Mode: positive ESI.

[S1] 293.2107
67.0547 (20, C5H7+), 81.0701 (37, C6H9+), 93.0699 (24, C7H9+), 95.0493 (24, C6H7O+ (loss of C12H22O2)), 95.0854 (25, C7H11+ (loss of C11H18O3)), 105.0700 (26, C8H9+ (loss of C10H20O3)), 107.0856 (21, C8H11+ (loss of C10H18O3)), 109.0650 (22, C7H9O+ (loss of C11H20O2)), 123.0804 (47, C8H11O+ (loss of C10H18O2)), 133.1013 (23, C10H13+ (loss of C8H16O3)), 151.1120 (29, C10H15O+ (loss of C8H14O2)), 168.1018 (23), 275.2006 (47, C18H27O2+ (loss of H2O)), 293.2098 (100, C18H29O3+ precursor)
Assignment: Ion formula C18H29O3+; adduct and structure open. (p = 1.00). Retention 3.6 min.

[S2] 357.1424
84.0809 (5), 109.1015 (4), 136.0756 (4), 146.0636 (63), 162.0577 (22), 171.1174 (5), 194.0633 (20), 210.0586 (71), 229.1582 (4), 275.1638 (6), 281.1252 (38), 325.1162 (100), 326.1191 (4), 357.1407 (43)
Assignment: Unassigned. Retention 3.6 min.

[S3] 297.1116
107.0492 (4, C7H7O+ (loss of C11H10O3)), 121.0653 (4, C8H9O+ (loss of C10H8O3)), 133.0648 (42, C9H9O+ (loss of C9H8O3)), 149.0598 (100, C9H9O2+ (loss of C9H8O2)), 150.0631 (3), 165.0551 (4, C9H9O3+ (loss of C9H8O)), 251.1794 (3), 261.0914 (5, C18H13O2+ (loss of 2 H2O)), 279.1008 (14, C18H15O3+ (loss of H2O)), 297.1121 (18, C18H17O4+ precursor)
Assignment: Level 3: related to the [M+H-H2O]+ ion of Enterolactone, O=C1OCC(Cc2cccc(O)c2)C1Cc1cccc(O)c1, with +O (+15.9949 Da). 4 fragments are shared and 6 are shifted. Ion formula C18H17O4+. The formula is firmer than the structure. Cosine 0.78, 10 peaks. Retention 3.6 min.

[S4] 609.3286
86.0967 (6, C5H12N+), 166.0866 (7, C9H12NO2+), 180.1024 (6, C10H14NO2+), 242.3065 (5), 299.1383 (8, C17H19N2O3+), 335.1987 (6), 343.1636 (38, C16H25NO7+•), 344.1725 (22, C19H24N2O4+•), 359.1577 (7, C14H23N4O7+), 394.2100 (9), 466.2340 (100, C26H32N3O5+ (loss of C7H13NO2)), 467.2400 (35), 468.2489 (21, C26H34N3O5+ (loss of C7H11NO2)), 591.3181 (10, C33H43N4O6+ (loss of H2O))
Assignment: Likely formula C33H44N4O7 ([M+H]+, ion C33H45N4O7+). (p = 0.97). Retention 3.6 min.

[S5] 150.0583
56.0500 (100, C3H6N+ (loss of C2H6O2S)), 61.0111 (32, C2H5S+ (loss of C3H7NO2)), 79.0547 (21), 81.0699 (35), 87.0263 (10, C4H7S+ (loss of CH5NO2)), 91.0541 (10), 93.0700 (62), 102.0551 (23, C4H8NO2+ (loss of CH4S)), 104.0528 (95, C4H10NS+ (loss of CH2O2)), 105.0696 (9), 107.0855 (48), 121.0647 (11), 121.1009 (21), 133.0320 (51, C5H9O2S+ (loss of NH3))
Assignment: C5H11NO2S, seen as [M+H]+; assigned to Methionine, CSCCC(N)C(=O)O. Likely class: Carboxylic acids and derivatives. (p = 0.97). Retention 3.6 min.
Ranked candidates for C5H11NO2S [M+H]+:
  Methionine, CSCCC(N)C(=O)O: 97%
  something else: 3%

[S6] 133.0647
79.0544 (7, C6H7+ (loss of C3H2O)), 86.0966 (13), 91.0544 (36, C7H7+ benzyl/tropylium), 103.0543 (7, C8H7+ (loss of CH2O)), 105.0700 (100, C8H9+ (loss of CO)), 131.0858 (3), 133.0648 (100, C9H9O+ precursor)
Assignment: cinnamaldehyde, C9H8O, [M+H]+, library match (level 2). SMILES O=CC=Cc1ccccc1 May be an in-source fragment of S3. Retention 3.6 min.

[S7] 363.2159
81.0702 (6, C6H9+), 91.0543 (6, C7H7+), 95.0856 (5, C7H11+), 105.0700 (18, C8H9+), 119.0858 (8, C9H11+), 147.1169 (45, C11H15+), 165.1275 (5, C11H17O+ (loss of C10H14O4)), 175.1119 (100, C12H15O+ (loss of C9H16O4)), 176.1152 (4), 193.1224 (82, C12H17O2+ (loss of C9H14O3)), 327.1946 (7, C21H27O3+ (loss of 2 H2O)), 345.2062 (49, C21H29O4+ (loss of H2O)), 346.2095 (4), 363.2173 (58, C21H31O5+ precursor)
Assignment: Ion formula C21H31O5+; adduct and structure open. (p = 1.00). Retention 3.6 min.

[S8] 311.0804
68.0499 (6), 92.0495 (7, C6H6N+), 108.0445 (45, C6H6NO+), 154.0611 (4, C6H8N3O2+ (loss of C6H7NO2S)), 155.0691 (7), 156.0115 (76, C6H6NO2S+ (loss of C6H9N3O2)), 156.0770 (95, C6H10N3O2+ (loss of C6H5NO2S)), 173.0584 (4), 218.0231 (14, C6H8N3O4S+ (loss of C6H7N)), 230.0798 (3), 245.1035 (20, C12H13N4O2+ (loss of H2O2S)), 311.0806 (100, C12H15N4O4S+ precursor)
Assignment: Putatively Sulfadimethoxine (C12H14N4O4S, [M+H]+): COc1cc(NS(=O)(=O)c2ccc(N)cc2)nc(OC)n1. Retention 3.6 min.

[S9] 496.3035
60.0813 (3), 86.0966 (14, C5H12N+), 104.1070 (24, C5H14NO+), 125.0001 (4), 184.0735 (100, C5H15NO4P+), 478.2916 (3)
Assignment: [M+H]+ of PC 15:0, C23H46NO8P. (p = 0.95). Retention 3.7 min.

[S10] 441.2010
72.0812 (3), 145.0288 (25, C9H5O2+), 177.0548 (100, C10H9O3+ feruloyl acylium), 178.0578 (4), 265.1550 (31, C14H21N2O3+ (loss of C10H8O3))
Assignment: C24H28N2O6, seen as [M+H]+; assigned to Diferuloyl putrescine, COc1cc(C=CC(=O)NCCCCNC(=O)C=Cc2ccc(O)c(OC)c2)ccc1O. Likely class: Cinnamic acids and derivatives. (p = 0.94). Retention 3.7 min.
Ranked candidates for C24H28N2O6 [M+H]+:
  Diferuloyl putrescine, COc1cc(C=CC(=O)NCCCCNC(=O)C=Cc2ccc(O)c(OC)c2)ccc1O: 94%
  something else: 6%

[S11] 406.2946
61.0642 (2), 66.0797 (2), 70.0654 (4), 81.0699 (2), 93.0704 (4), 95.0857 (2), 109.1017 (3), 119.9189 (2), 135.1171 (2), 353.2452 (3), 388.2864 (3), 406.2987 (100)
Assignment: Unknown. Retention 3.7 min.

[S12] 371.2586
81.0702 (14, C6H9+), 95.0857 (13, C7H11+), 107.0857 (12, C8H11+), 133.1014 (11, C10H13+), 145.1013 (16, C11H13+), 147.1170 (13, C11H15+), 159.1174 (18, C12H15+), 173.1330 (12, C13H17+ (loss of C11H18O3)), 197.1327 (11, C15H17+ (loss of C9H18O3)), 199.1478 (11, C15H19+ (loss of C9H16O3)), 213.1641 (11, C16H21+ (loss of C8H14O3)), 335.2375 (13, C24H31O+ (loss of 2 H2O)), 353.2480 (54, C24H33O2+ (loss of H2O)), 371.2599 (100, C24H35O3+ precursor)
Assignment: Ion formula C24H35O3+; adduct and structure open. Likely class: Steroids and steroid derivatives. (p = 1.00). Retention 3.8 min.

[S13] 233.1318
57.0705 (34, C4H9+ (loss of C6H12N2O2S)), 72.0447 (7, C3H6NO+ (loss of C7H15NOS)), 78.0375 (6, C2H8NS+ (loss of C8H13NO2)), 85.0650 (20, C5H9O+ (loss of C5H12N2OS)), 86.0968 (10, C5H12N+ (loss of C5H9NO2S)), 102.0374 (9, C4H8NS+ (loss of C6H13NO2)), 114.0376 (4, C5H8NS+ (loss of C5H13NO2)), 114.0913 (9, C6H12NO+ (loss of C4H9NOS)), 131.0640 (9, C5H11N2S+ (loss of C5H10O2)), 132.0479 (18, C5H10NOS+ (loss of C5H11NO)), 149.0745 (40, C5H13N2OS+ (loss of C5H8O)), 156.1022 (100, C8H14NO2+ (loss of C2H7NS)), 233.1319 (9, C10H21N2O2S+ precursor)
Assignment: Likely formula C10H20N2O2S ([M+H]+, ion C10H21N2O2S+). (p = 0.99). Retention 3.8 min.
Ranked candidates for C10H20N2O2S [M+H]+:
  CCC(C)C(=O)NCCC(=O)NCCS (in silico): 15%
  something else: 85%

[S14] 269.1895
81.0702 (7, C6H9+ (loss of C13H16O)), 95.0856 (18, C7H11+ (loss of C12H14O)), 105.0697 (6, C8H9+ (loss of C11H16O)), 109.1010 (19, C8H13+ (loss of C11H12O)), 133.1012 (6, C10H13+ (loss of C9H12O)), 143.0859 (7, C11H11+ (loss of C8H14O)), 145.1009 (6, C11H13+ (loss of C8H12O)), 155.0856 (7, C12H11+ (loss of C7H14O)), 181.1017 (6, C14H13+ (loss of C5H12O)), 195.1171 (8, C15H15+ (loss of C4H10O)), 209.1332 (7, C16H17+ (loss of C3H8O)), 211.1478 (7, C16H19+ (loss of C3H6O)), 251.1787 (25, C19H23+ (loss of H2O)), 269.1900 (100, C19H25O+ precursor)
Assignment: Ion formula C19H25O+; adduct and structure open. (p = 0.99). Retention 3.8 min.

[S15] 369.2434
93.0700 (11, C7H9+), 95.0857 (11, C7H11+), 121.1014 (12, C9H13+), 145.1011 (13, C11H13+), 183.1171 (10, C14H15+ (loss of C10H18O3)), 195.1170 (8, C15H15+ (loss of C9H18O3)), 197.1328 (10, C15H17+ (loss of C9H16O3)), 211.1484 (9, C16H19+ (loss of C8H14O3)), 227.1437 (9, C16H19O+ (loss of C8H14O2)), 243.1384 (12, C16H19O2+ (loss of C8H14O)), 305.2256 (33, C23H29+ (loss of CH2O2 + H2O)), 323.2374 (42, C23H31O+ (loss of CH2O2)), 351.2333 (52, C24H31O2+ (loss of H2O)), 369.2410 (100, C24H33O3+ precursor)
Assignment: Ion formula C24H33O3+; adduct and structure open. (p = 1.00). Retention 3.8 min.

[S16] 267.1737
81.0701 (8, C6H9+ (loss of C13H14O)), 95.0856 (11, C7H11+ (loss of C12H12O)), 167.0857 (8, C13H11+ (loss of C6H12O)), 169.1014 (17, C13H13+ (loss of C6H10O)), 173.0961 (14, C12H13O+ (loss of C7H10)), 183.1169 (9, C14H15+ (loss of C5H8O)), 187.1121 (11, C13H15O+ (loss of C6H8)), 197.0963 (11, C14H13O+ (loss of C5H10)), 209.1327 (16, C16H17+ (loss of C3H6O)), 211.1120 (100, C15H15O+ (loss of C4H8)), 212.1152 (7), 225.1277 (12, C16H17O+ (loss of C3H6)), 249.1639 (13, C19H21+ (loss of H2O)), 267.1745 (63, C19H23O+ precursor)
Assignment: Ion formula C19H23O+; adduct and structure open. (p = 0.99). Retention 3.8 min.
Ranked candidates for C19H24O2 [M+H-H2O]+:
  Methyltrienolone, CC1(O)CCC2C3CCC4=CC(=O)CCC4=C3C=CC21C: 40%
  CC(=O)c1ccc2c(c1)CCC1C(C)(CO)C=CCC21C (in silico): 5%
  CC(=O)c1ccc2c(c1)C=C1CCC(O)C(C)(C)C1CC2: 3%
  something else: 52%

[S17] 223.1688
71.0496 (30, C4H7O+ (loss of C10H16O)), 81.0701 (19, C6H9+ (loss of C8H14O2)), 93.0701 (18, C7H9+ (loss of C7H14O2)), 95.0856 (33, C7H11+ (loss of C7H12O2)), 107.0857 (38, C8H11+ (loss of C6H12O2)), 109.1013 (31, C8H13+ (loss of C6H10O2)), 121.1013 (16, C9H13+ (loss of C5H10O2)), 125.0962 (19, C8H13O+ (loss of C6H10O)), 137.0961 (37, C9H13O+ (loss of C5H10O)), 145.1013 (16, C11H13+ (loss of C3H10O2)), 149.1325 (26, C11H17+ (loss of C3H6O2)), 187.1481 (16, C14H19+ (loss of 2 H2O)), 205.1590 (39, C14H21O+ (loss of H2O)), 223.1689 (100, C14H23O2+ precursor)
Assignment: Ion formula C14H23O2+; adduct and structure open. (p = 1.00). Retention 3.8 min.

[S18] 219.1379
81.0700 (26, C6H9+ (loss of C8H10O2)), 93.0700 (13, C7H9+ (loss of C7H10O2)), 107.0859 (30, C8H11+ (loss of C6H8O2)), 117.0702 (9, C9H9+ (loss of C5H10O2)), 119.0862 (8, C9H11+ (loss of C5H8O2)), 121.1015 (11, C9H13+ (loss of C5H6O2)), 123.0807 (22, C8H11O+ (loss of C6H8O)), 131.0859 (23, C10H11+ (loss of C4H8O2)), 135.0802 (12, C9H11O+ (loss of C5H8O)), 145.1014 (35, C11H13+ (loss of C3H6O2)), 159.1172 (64, C12H15+ (loss of C2H4O2)), 173.1324 (62, C13H17+ (loss of CH2O2)), 201.1276 (34, C14H17O+ (loss of H2O)), 219.1383 (100, C14H19O2+ precursor)
Assignment: Ion formula C14H19O2+; adduct and structure open. (p = 1.00). Retention 3.9 min.

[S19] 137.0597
67.0546 (2, C5H7+ (loss of C3H2O2)), 69.0338 (1, C4H5O+ (loss of C4H4O)), 79.0545 (4, C6H7+ (loss of C2H2O2)), 81.0702 (10, C6H9+ (loss of C2O2)), 91.0544 (3, C7H7+ (loss of CH2O2)), 94.0414 (1), 95.0491 (1, C6H7O+ (loss of C2H2O)), 95.0857 (4), 96.0444 (1), 109.0649 (18, C7H9O+ (loss of CO)), 109.1014 (1), 122.0361 (2, C7H6O2+•), 137.0599 (100, C8H9O2+ precursor)
Assignment: Ion formula C8H9O2+; adduct and structure open. (p = 1.00). Retention 3.9 min.

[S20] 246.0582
145.0656 (2, C10H9O+ (loss of C3H3NOS)), 145.1016 (2), 159.0804 (5, C11H11O+ (loss of C2HNOS)), 173.0838 (2), 176.0535 (3, C10H10NS+ (loss of C3H2O2)), 199.1490 (2), 201.0374 (3, C12H9OS+ (loss of CH3NO)), 203.0524 (2, C12H11OS+ (loss of HNCO)), 204.0483 (19, C11H10NOS+ (loss of C2H2O)), 212.0708 (29, C13H10NO2+ (loss of H2S)), 213.0789 (8, C13H11NO2+•), 228.0482 (41, C13H10NOS+ (loss of H2O)), 229.0321 (5, C13H9O2S+ (loss of NH3)), 246.0586 (100, C13H12NO2S+ precursor)
Assignment: Likely formula C13H11NO2S ([M+H]+, ion C13H12NO2S+). (p = 0.99). Retention 3.9 min.

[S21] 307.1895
69.0703 (4), 81.0702 (14, C6H9+), 93.0701 (4), 95.0856 (17, C7H11+), 107.0859 (5, C8H11+), 109.0650 (9, C7H9O+ (loss of C11H18O3)), 121.1011 (5, C9H13+ (loss of C9H14O4)), 123.1170 (5, C9H15+ (loss of C9H12O4)), 137.0599 (100, C8H9O2+ (loss of C10H18O2)), 163.0756 (48, C10H11O2+ (loss of C8H16O2)), 177.0912 (32, C11H13O2+ (loss of C7H14O2)), 189.0910 (8, C12H13O2+ (loss of C6H14O2)), 289.1796 (52, C18H25O3+ (loss of H2O)), 307.1903 (13, C18H27O4+ precursor)
Assignment: Ion formula C18H27O4+; adduct and structure open. (p = 0.99). Retention 3.9 min.

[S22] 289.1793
79.0543 (7, C6H7+), 95.0855 (15, C7H11+ (loss of C11H14O3)), 107.0857 (9, C8H11+ (loss of C10H14O3)), 119.0859 (19, C9H11+ (loss of C9H14O3)), 121.1015 (17, C9H13+ (loss of C9H12O3)), 133.1012 (7, C10H13+ (loss of C8H12O3)), 137.0596 (9, C8H9O2+ (loss of C10H16O)), 147.0809 (8, C10H11O+ (loss of C8H14O2)), 147.1173 (8, C11H15+ (loss of C7H10O3)), 159.1167 (6, C12H15+ (loss of C6H10O3)), 163.0753 (55, C10H11O2+ (loss of C8H14O)), 177.0913 (54, C11H13O2+ (loss of C7H12O)), 271.1685 (7, C18H23O2+ (loss of H2O)), 289.1802 (100, C18H25O3+ precursor)
Assignment: Ion formula C18H25O3+; adduct and structure open. (p = 1.00) May be an in-source fragment of S21. Retention 3.9 min.

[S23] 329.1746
145.1012 (5), 159.0806 (7), 161.0599 (9, C10H9O2+ (loss of C10H16O2)), 173.0956 (4, C12H13O+ (loss of C8H12O3)), 201.0911 (100, C13H13O2+ (loss of C7H12O2)), 202.0945 (5), 213.0911 (9, C14H13O2+ (loss of C6H12O2)), 227.1069 (13, C15H15O2+ (loss of C5H10O2)), 265.1587 (5, C19H21O+ (loss of CH2O2 + H2O)), 283.1692 (8, C19H23O2+ (loss of CH2O2)), 329.1751 (38, C20H25O4+ precursor)
Assignment: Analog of 1,4a-dimethyl-9-oxo-7-propan-2-yl-3,4,10,10a-tetrahydro-2H-phenanthrene-1-carboxylic acid (CC(C)c1ccc2c(c1)C(=O)CC1C(C)(C(=O)O)CCCC21C); mass difference +13.9793, +O -H2. 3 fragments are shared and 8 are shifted. Formula C20H24O4, [M+H]+. Suggests CH2 oxidized to a carbonyl. The formula is firmer than the structure. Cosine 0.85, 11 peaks. Retention 3.9 min.

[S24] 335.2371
81.0699 (6, C6H9+), 93.0700 (12, C7H9+), 95.0854 (15, C7H11+), 105.0701 (5, C8H9+), 107.0858 (6, C8H11+), 121.1010 (6, C9H13+), 159.1166 (6, C12H15+ (loss of C12H16O)), 209.1325 (16, C16H17+ (loss of C8H14O)), 210.1124 (5), 211.1482 (6, C16H19+ (loss of C8H12O)), 261.1638 (5, C20H21+ (loss of C4H10O)), 274.2165 (6), 317.2258 (18, C24H29+ (loss of H2O)), 335.2385 (100, C24H31O+ precursor)
Assignment: Best ion formula, uncertain: C24H31O+. (p = 0.54). Retention 4.0 min.

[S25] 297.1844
107.0857 (9, C8H11+ (loss of C12H14O2)), 119.0855 (14, C9H11+ (loss of C11H14O2)), 131.0856 (37, C10H11+ (loss of C10H14O2)), 133.1017 (16, C10H13+ (loss of C10H12O2)), 145.1013 (48, C11H13+ (loss of C9H12O2)), 157.1016 (17, C12H13+ (loss of C8H12O2)), 169.1020 (9, C13H13+ (loss of C7H12O2)), 181.1014 (5, C14H13+ (loss of C6H12O2)), 183.1173 (11, C14H15+ (loss of C6H10O2)), 195.1167 (20, C15H15+ (loss of C5H10O2)), 209.1327 (13, C16H17+ (loss of C4H8O2)), 211.1482 (16, C16H19+ (loss of C4H6O2)), 251.1794 (44, C19H23+ (loss of CH2O2)), 297.1844 (100, C20H25O2+ precursor)
Assignment: Ion formula C20H25O2+; adduct and structure open. (p = 0.99). Retention 4.0 min.

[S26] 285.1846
81.0702 (15, C6H9+), 95.0855 (7, C7H11+ (loss of C12H14O2)), 107.0853 (6, C8H11+ (loss of C11H14O2)), 109.1014 (8, C8H13+ (loss of C11H12O2)), 133.1015 (6, C10H13+ (loss of C9H12O2)), 143.0856 (6, C11H11+ (loss of C8H14O2)), 147.1172 (5, C11H15+ (loss of C8H10O2)), 157.1014 (15, C12H13+ (loss of C7H12O2)), 169.1017 (5, C13H13+ (loss of C6H12O2)), 171.1168 (6, C13H15+ (loss of C6H10O2)), 183.1171 (8, C14H15+ (loss of C5H10O2)), 239.1788 (19, C18H23+ (loss of CH2O2)), 267.1743 (18, C19H23O+ (loss of H2O)), 285.1856 (100, C19H25O2+ precursor)
Assignment: Ion formula C19H25O2+; adduct and structure open. (p = 1.00). Retention 4.0 min.

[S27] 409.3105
81.0701 (21, C6H9+), 95.0855 (31, C7H11+), 107.0856 (24, C8H11+), 131.0857 (22, C10H11+), 133.1013 (20, C10H13+), 135.1177 (20, C10H15+), 147.1173 (23, C11H15+), 159.1166 (24, C12H15+), 173.1324 (22, C13H17+), 185.1323 (22, C14H17+), 365.2315 (21), 391.2088 (22), 391.3001 (27, C28H39O+ (loss of H2O)), 409.3112 (100, C28H41O2+ precursor)
Assignment: Ion formula C28H41O2+; adduct and structure open. (p = 0.90). Retention 4.0 min.
Ranked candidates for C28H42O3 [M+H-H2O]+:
  CC(=O)CCCC#CC1(O)CCC2(C)C(CCC3C2CCC2(C)C(C(C)=O)CCC32)C1: 7%
  C=C1C(=CC=C2CCCC3(C)C2CCC3C(C)CC#CC(C)(C)O)CC(O)CC1CO: 4%
  something else: 89%

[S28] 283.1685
81.0702 (6, C6H9+), 95.0855 (4, C7H11+ (loss of C12H12O2)), 131.0856 (9, C10H11+ (loss of C9H12O2)), 143.0856 (13, C11H11+ (loss of C8H12O2)), 155.0856 (5, C12H11+ (loss of C7H12O2)), 157.1007 (6, C12H13+ (loss of C7H10O2)), 169.1016 (6, C13H13+ (loss of C6H10O2)), 181.1011 (4, C14H13+ (loss of C5H10O2)), 189.0914 (16, C12H13O2+ (loss of C7H10)), 195.1171 (6, C15H15+ (loss of C4H8O2)), 203.1064 (4, C13H15O2+ (loss of C6H8)), 227.1080 (5), 237.1634 (30, C18H21+ (loss of CH2O2)), 283.1696 (100, C19H23O2+ precursor)
Assignment: Ion formula C19H23O2+; adduct and structure open. (p = 0.90). Retention 4.0 min.

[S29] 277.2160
67.0547 (17, C5H7+), 79.0546 (23, C6H7+ (loss of C12H22O2)), 81.0701 (41, C6H9+ (loss of C12H20O2)), 91.0542 (15, C7H7+ (loss of C11H22O2)), 93.0700 (61, C7H9+ (loss of C11H20O2)), 95.0856 (34, C7H11+ (loss of C11H18O2)), 107.0857 (40, C8H11+ (loss of C10H18O2)), 121.1014 (40, C9H13+ (loss of C9H16O2)), 133.1008 (16, C10H13+ (loss of C8H16O2)), 135.1173 (28, C10H15+ (loss of C8H14O2)), 147.1168 (16, C11H15+ (loss of C7H14O2)), 149.1328 (20, C11H17+ (loss of C7H12O2)), 259.2056 (15, C18H27O+ (loss of H2O)), 277.2168 (100, C18H29O2+ precursor)
Assignment: [M+H-H2O]+ of FA 18:3;O, C18H30O3; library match, given at the level the spectrum supports. Retention 4.0 min.

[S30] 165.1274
67.0546 (10, C5H7+ (loss of C6H10O)), 79.0544 (11, C6H7+ (loss of C5H10O)), 81.0701 (23, C6H9+ (loss of C5H8O)), 91.0544 (14, C7H7+ (loss of C4H10O)), 93.0701 (14, C7H9+ (loss of C4H8O)), 97.0648 (11, C6H9O+ (loss of C5H8)), 105.0702 (19, C8H9+ (loss of C3H8O)), 107.0857 (13, C8H11+ (loss of C3H6O)), 109.0648 (9, C7H9O+ (loss of C4H8)), 119.0856 (21, C9H11+ (loss of C2H6O)), 120.0813 (13), 121.1013 (22, C9H13+ (loss of C2H4O)), 147.1170 (54, C11H15+ (loss of H2O)), 165.1276 (100, C11H17O+ precursor)
Assignment: The ion is best explained as C11H17O+. Retention 4.1 min.

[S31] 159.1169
57.0339 (1), 67.0546 (1, C5H7+ (loss of C7H8)), 70.0895 (1), 85.0648 (1), 91.0542 (4, C7H7+ (loss of C5H8)), 105.0702 (6, C8H9+ (loss of C4H6)), 117.0700 (15, C9H9+ (loss of C3H6)), 119.0856 (4, C9H11+ (loss of C3H4)), 129.0697 (2, C10H9+ (loss of C2H6)), 131.0857 (20, C10H11+ (loss of C2H4)), 141.9796 (1), 144.0938 (9, C11H12+•), 157.1022 (1), 159.1171 (100, C12H15+ precursor)
Assignment: Ion formula C12H15+; adduct and structure open. (p = 1.00). Retention 4.1 min.

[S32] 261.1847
95.0856 (32, C7H11+ (loss of C10H14O2)), 105.0701 (34, C8H9+ (loss of C9H16O2)), 107.0857 (34, C8H11+ (loss of C9H14O2)), 119.0858 (48, C9H11+ (loss of C8H14O2)), 121.1013 (30, C9H13+ (loss of C8H12O2)), 133.1013 (29, C10H13+ (loss of C7H12O2)), 147.1171 (31, C11H15+ (loss of C6H10O2)), 159.1174 (34, C12H15+ (loss of C5H10O2)), 161.1324 (14, C12H17+ (loss of C5H8O2)), 169.1013 (12), 197.1318 (14, C15H17+ (loss of C2H8O2)), 225.1642 (18, C17H21+ (loss of 2 H2O)), 243.1747 (18, C17H23O+ (loss of H2O)), 261.1851 (100, C17H25O2+ precursor)
Assignment: Ion formula C17H25O2+; adduct and structure open. (p = 1.00). Retention 4.1 min.

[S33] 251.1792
167.0857 (30, C13H11+ (loss of C6H12)), 179.0859 (3), 180.0937 (4), 181.1013 (8, C14H13+ (loss of C5H10)), 193.1014 (4, C15H13+ (loss of C4H10)), 194.1092 (3), 195.1167 (3), 208.1248 (10, C16H16+•), 209.1327 (89, C16H17+ (loss of C3H6)), 210.1363 (5), 251.1797 (100, C19H23+ precursor)
Assignment: Ion formula C19H23+; adduct and structure open. (p = 1.00). Retention 4.1 min.

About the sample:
Organism: Mus musculus
MS platform: Q Exactive
Run details: social defeat: SD; treatment: heat-killed Mycobacterium vaccae immunization (vs vehicle); method: C18 reverse phase, positive mode, Q Exactive; material: feces; strain: C57BL/6N; setting: normal light:dark cycle; time: day -1; latitude and longitude as deposited: 40.10 N, 107.25 W
Project: ONR Primary - Stool
